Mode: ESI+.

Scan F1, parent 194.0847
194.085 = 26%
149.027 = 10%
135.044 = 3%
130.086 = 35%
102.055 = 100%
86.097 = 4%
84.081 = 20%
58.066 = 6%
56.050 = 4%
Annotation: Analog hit: Methionine sulfoxide | C[S+]([O-])CCC(N)C(=O)O | [M+H]+ | delta +28.0313 | +C2H4. Formula C7H15NO3S, [M+H]+. The scaffold is a hypothesis. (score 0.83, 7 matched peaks). Eluted at 1.4 min.
Assigned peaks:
- 194.085 = precursor
- 149.027 = C5H9O3S+ (loss of C2H7N)
- 130.086 = C6H12NO2+ (loss of CH4OS)
- 102.055 = C4H8NO2+ (loss of C3H8OS)
- 86.097 = C5H12N+
- 84.081 = C5H10N+
- 58.066 = C3H8N+
- 56.050 = C3H6N+

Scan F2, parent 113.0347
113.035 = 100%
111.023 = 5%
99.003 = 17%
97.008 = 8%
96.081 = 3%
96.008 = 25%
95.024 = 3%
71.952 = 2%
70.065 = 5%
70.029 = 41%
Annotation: Putatively Uracil (C4H4N2O2, [M+H]+): c1(=O)[nH]ccc(=O)[nH]1. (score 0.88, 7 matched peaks). Eluted at 1.7 min.
Assigned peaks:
- 113.035 = precursor
- 96.008 = C4H2NO2+ (loss of NH3)
- 95.024 = C4H3N2O+ (loss of H2O)
- 70.029 = C3H4NO+ (loss of HNCO)

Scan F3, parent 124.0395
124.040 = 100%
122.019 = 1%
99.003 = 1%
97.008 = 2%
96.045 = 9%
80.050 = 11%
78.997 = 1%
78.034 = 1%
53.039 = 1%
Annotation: Composition C6H6NO2+; not identified further. Confidence 1.00. Eluted at 2.2 min.
Assigned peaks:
- 124.040 = precursor
- 96.045 = C5H6NO+ (loss of CO)
- 80.050 = C5H6N+ (loss of CO2)
- 78.034 = C5H4N+ (loss of CH2O2)
- 53.039 = C4H5+ (loss of C2HNO2)

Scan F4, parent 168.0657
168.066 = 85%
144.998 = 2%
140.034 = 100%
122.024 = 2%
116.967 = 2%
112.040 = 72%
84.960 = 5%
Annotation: C8H10NO3+; most likely C8H9NO3 as [M+H]+. No structure assigned. Confidence 0.93. Eluted at 2.3 min.
Assigned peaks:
- 168.066 = precursor
- 140.034 = C6H6NO3+ (loss of C2H4)
- 112.040 = C5H6NO2+ (loss of C3H4O)

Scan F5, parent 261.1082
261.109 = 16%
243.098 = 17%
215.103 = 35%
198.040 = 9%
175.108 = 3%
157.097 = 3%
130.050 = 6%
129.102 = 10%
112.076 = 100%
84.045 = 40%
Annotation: C10H17N2O6+; most likely C10H16N2O6 as [M+H]+. No structure assigned. Confidence 0.96. Eluted at 4.5 min.
Assigned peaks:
- 261.109 = precursor
- 243.098 = C10H15N2O5+ (loss of H2O)
- 215.103 = C9H15N2O4+ (loss of CH2O2)
- 198.040 = C8H8NO5+ (loss of C2H9NO)
- 130.050 = C5H8NO3+
- 129.102 = C6H13N2O+
- 112.076 = C6H10NO+
- 84.045 = C4H6NO+

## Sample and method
Species: Camellia sinensis
Mass spectrometer: Thermo Q-Exactive Focus
Treatment: Pu-erh tea
Material: dark tea leaves
Time: 3 years storage
Factory: Yunnan Menghai Tea Factory
Project: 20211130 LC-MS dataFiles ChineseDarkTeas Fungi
